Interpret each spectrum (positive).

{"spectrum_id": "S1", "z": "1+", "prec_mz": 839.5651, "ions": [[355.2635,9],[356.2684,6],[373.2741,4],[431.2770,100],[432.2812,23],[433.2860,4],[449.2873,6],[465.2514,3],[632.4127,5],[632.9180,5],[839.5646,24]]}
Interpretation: Composition C48H80NaO10+; not identified further. Class: Steroids and steroid derivatives. Elutes at 273 s.

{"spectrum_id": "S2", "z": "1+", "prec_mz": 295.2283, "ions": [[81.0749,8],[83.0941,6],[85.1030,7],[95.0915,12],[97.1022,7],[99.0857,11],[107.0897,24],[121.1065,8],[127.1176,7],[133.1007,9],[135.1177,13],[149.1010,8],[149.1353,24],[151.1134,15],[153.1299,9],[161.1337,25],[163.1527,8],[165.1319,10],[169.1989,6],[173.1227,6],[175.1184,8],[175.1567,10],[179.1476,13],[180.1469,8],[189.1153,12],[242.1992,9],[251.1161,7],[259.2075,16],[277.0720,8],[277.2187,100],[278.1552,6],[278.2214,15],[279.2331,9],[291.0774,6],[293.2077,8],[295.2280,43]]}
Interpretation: Composition C18H31O3+; not identified further. Elutes at 307 s.
Peak formulas, by exact mass: 295.2280 C18H31O3+ precursor | 277.2187 C18H29O2+ (H2O lost) | 259.2075 C18H27O+ (2 H2O lost) | 161.1337 C12H17+ | 135.1177 C10H15+ | 133.1007 C10H13+ | 97.1022 C7H13+

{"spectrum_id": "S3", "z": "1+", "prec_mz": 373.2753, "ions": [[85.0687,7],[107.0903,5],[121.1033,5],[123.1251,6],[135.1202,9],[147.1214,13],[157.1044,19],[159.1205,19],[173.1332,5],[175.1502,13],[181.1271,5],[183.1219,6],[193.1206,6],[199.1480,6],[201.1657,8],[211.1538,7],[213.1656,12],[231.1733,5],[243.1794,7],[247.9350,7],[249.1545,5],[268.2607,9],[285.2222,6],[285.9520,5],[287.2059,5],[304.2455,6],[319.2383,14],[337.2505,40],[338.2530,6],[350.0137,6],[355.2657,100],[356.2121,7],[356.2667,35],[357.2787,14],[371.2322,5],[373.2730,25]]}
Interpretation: Composition C24H37O3+; not identified further. Class: Steroids and steroid derivatives. Elutes at 317 s.
Peak formulas, by exact mass: 373.2730 C24H37O3+ precursor | 355.2657 C24H35O2+ (H2O lost) | 337.2505 C24H33O+ (2 H2O lost) | 285.2222 C20H29O+ (C4H8O2 lost) | 231.1733 C16H23O+ | 213.1656 C16H21+ | 199.1480 C15H19+ | 173.1332 C13H17+

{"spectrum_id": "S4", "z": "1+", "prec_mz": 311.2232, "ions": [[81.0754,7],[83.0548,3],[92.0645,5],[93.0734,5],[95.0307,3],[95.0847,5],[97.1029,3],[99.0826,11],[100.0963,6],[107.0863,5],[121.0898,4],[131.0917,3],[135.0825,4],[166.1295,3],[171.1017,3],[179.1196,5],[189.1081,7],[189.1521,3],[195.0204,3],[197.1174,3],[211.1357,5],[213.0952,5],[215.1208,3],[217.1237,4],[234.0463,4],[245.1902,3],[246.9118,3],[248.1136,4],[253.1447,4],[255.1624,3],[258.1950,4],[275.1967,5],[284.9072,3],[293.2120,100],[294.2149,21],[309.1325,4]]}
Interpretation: Likely formula C18H30O4 ([M+H]+, ion C18H31O4+). Elutes at 321 s.
Peak formulas, by exact mass: 293.2120 C18H29O3+ (H2O lost) | 107.0863 C8H11+ | 95.0847 C7H11+

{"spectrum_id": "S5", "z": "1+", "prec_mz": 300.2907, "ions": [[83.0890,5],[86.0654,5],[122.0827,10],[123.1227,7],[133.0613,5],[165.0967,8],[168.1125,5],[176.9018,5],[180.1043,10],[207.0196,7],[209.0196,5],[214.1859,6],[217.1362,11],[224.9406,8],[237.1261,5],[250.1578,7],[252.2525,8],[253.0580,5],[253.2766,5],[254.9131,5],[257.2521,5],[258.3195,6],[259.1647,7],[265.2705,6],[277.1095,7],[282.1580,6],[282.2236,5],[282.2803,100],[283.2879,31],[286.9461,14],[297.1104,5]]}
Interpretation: Composition C18H38NO2+; not identified further. Elutes at 323 s.
Peak formulas, by exact mass: 282.2803 C18H36NO+ (H2O lost)

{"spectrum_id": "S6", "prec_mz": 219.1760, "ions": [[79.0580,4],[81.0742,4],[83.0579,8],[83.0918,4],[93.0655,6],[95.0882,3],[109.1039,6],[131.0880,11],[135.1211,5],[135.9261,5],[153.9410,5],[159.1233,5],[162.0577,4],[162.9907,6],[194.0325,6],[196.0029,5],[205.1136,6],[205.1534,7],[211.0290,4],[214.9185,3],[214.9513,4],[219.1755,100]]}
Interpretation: Unassigned. Elutes at 336 s.

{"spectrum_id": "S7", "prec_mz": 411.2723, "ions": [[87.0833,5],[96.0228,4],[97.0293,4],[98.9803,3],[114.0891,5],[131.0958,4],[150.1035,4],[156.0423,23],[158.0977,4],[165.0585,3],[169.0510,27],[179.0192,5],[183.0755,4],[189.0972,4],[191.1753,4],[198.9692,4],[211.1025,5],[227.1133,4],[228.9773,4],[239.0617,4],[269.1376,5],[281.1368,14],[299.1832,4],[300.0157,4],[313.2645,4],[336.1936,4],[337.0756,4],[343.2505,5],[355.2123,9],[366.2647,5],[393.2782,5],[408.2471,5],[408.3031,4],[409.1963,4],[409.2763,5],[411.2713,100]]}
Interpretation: Not annotated. Elutes at 348 s.

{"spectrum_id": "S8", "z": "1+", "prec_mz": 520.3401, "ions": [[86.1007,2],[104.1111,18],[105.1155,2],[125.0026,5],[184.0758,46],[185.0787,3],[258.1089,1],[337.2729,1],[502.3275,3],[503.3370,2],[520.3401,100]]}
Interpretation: [M+H]+ of LPC 18:2, C26H50NO7P; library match, given at the level the spectrum supports. Belongs to lysophosphatidylcholine. Elutes at 351 s.
Peak formulas, by exact mass: 520.3401 C26H51NO7P+ precursor | 502.3275 C26H49NO6P+ (H2O lost) | 184.0758 C12H10NO+

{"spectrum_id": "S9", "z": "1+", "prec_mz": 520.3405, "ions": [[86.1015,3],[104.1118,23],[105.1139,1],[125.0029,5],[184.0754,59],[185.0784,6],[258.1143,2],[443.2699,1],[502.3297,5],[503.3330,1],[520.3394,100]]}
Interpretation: [M+H]+ of LPC 18:2, C26H50NO7P; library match, given at the level the spectrum supports. Elutes at 352 s.
Peak formulas, by exact mass: 520.3394 C26H51NO7P+ precursor | 502.3297 C26H49NO6P+ (H2O lost) | 184.0754 C12H10NO+

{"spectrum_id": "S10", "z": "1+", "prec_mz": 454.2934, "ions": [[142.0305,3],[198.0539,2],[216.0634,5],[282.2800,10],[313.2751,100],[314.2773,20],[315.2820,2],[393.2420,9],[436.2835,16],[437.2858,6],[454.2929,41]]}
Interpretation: Lipid: LPE 16:0 (C21H44NO7P, [M+H]+). Elutes at 352 s.
Peak formulas, by exact mass: 454.2929 C21H45NO7P+ precursor | 436.2835 C21H43NO6P+ (H2O lost) | 393.2420 C19H38O6P+ (C2H7NO lost) | 313.2751 C19H37O3+ | 282.2800 C18H36NO+ | 216.0634 C5H15NO6P+

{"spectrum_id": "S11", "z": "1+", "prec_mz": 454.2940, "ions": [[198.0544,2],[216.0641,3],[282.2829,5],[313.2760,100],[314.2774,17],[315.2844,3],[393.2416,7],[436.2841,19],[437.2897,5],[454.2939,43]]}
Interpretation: lysophosphatidylethanolamine; LPE 16:0; C21H44NO7P; [M+H]+. Elutes at 353 s.
Peak formulas, by exact mass: 454.2939 C21H45NO7P+ precursor | 436.2841 C21H43NO6P+ (H2O lost) | 393.2416 C19H38O6P+ (C2H7NO lost) | 313.2760 C19H37O3+

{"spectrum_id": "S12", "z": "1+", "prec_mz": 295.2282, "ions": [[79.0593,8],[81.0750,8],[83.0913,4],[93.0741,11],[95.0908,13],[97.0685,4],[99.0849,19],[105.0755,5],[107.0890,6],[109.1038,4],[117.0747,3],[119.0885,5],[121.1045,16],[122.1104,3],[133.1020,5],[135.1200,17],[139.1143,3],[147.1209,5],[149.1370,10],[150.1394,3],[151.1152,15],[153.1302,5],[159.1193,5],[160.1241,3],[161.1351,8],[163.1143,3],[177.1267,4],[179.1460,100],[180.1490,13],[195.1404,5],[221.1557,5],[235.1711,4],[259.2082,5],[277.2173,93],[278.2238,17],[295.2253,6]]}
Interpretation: [M+H]+ of FA 18:3;O, C18H30O3; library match, given at the level the spectrum supports. Elutes at 354 s.
Peak formulas, by exact mass: 295.2253 C18H31O3+ precursor | 277.2173 C18H29O2+ (H2O lost) | 235.1711 C15H23O2+ (C3H8O lost) | 177.1267 C12H17O+ | 133.1020 C10H13+

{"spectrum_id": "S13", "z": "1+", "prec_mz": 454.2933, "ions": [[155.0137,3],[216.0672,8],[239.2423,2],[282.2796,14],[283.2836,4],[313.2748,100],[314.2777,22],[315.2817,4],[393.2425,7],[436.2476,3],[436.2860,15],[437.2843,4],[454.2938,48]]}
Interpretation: LPE 16:0, C21H44NO7P, [M+H]+; lysophosphatidylethanolamine by its class-specific fragments. Elutes at 354 s.
Peak formulas, by exact mass: 454.2938 C21H45NO7P+ precursor | 436.2860 C21H43NO6P+ (H2O lost) | 393.2425 C19H38O6P+ (C2H7NO lost) | 313.2748 C19H37O3+ | 282.2796 C18H36NO+

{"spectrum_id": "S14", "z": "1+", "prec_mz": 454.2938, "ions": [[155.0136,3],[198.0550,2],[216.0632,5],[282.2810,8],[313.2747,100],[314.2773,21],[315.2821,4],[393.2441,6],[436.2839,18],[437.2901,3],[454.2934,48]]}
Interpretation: [M+H]+ of LPE 16:0, C21H44NO7P (rule-based lipid annotation). Elutes at 355 s.
Peak formulas, by exact mass: 454.2934 C21H45NO7P+ precursor | 436.2839 C21H43NO6P+ (H2O lost) | 313.2747 C19H37O3+ | 282.2810 C18H36NO+ | 216.0632 C5H15NO6P+

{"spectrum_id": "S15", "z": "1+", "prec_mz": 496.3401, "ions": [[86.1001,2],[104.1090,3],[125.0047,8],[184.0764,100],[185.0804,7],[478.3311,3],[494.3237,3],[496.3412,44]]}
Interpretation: Composition C24H51NO7P+; not identified further. Class: Glycerophospholipids. Elutes at 356 s.
Peak formulas, by exact mass: 496.3412 C24H51NO7P+ precursor | 184.0764 C12H10NO+

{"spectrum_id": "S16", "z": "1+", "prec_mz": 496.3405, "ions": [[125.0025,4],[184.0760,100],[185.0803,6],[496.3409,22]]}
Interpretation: Composition C24H51NO7P+; not identified further. Elutes at 360 s.
Peak formulas, by exact mass: 496.3409 C24H51NO7P+ precursor | 184.0760 C12H10NO+

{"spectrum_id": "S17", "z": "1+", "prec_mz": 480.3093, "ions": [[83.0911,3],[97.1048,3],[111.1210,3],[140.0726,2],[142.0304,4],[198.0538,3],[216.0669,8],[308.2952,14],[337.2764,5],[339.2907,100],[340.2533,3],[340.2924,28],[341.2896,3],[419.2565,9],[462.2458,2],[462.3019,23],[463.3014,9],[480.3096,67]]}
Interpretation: LPE 18:1, C23H46NO7P, [M+H]+; lysophosphatidylethanolamine by its class-specific fragments. Elutes at 361 s.
Peak formulas, by exact mass: 462.3019 C23H45NO6P+ (H2O lost) | 419.2565 C21H40O6P+ (C2H7NO lost) | 339.2907 C21H39O3+ | 337.2764 C21H37O3+ | 308.2952 C20H38NO+

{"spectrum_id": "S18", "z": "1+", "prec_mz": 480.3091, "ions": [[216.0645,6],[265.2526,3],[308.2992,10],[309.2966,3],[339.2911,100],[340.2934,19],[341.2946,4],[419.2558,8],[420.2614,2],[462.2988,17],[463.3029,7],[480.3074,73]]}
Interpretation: Level 3: LPE 18:1 | C23H46NO7P | [M+H]+. Double-bond position and branching are not determined. Elutes at 362 s.
Peak formulas, by exact mass: 480.3074 C23H47NO7P+ precursor | 462.2988 C23H45NO6P+ (H2O lost) | 419.2558 C21H40O6P+ (C2H7NO lost) | 339.2911 C21H39O3+

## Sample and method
Organism or sample type: Homo sapiens
Acquired on: impact
Sample metadata: time: day 18; material: feces; method: C18 reverse phase, ESI positive, Maxis Impact HD; clinical group: healthy; extract: ethanol-water (9:1)
Project: Malawi Legume Study
Keywords: Stool, metabolomics
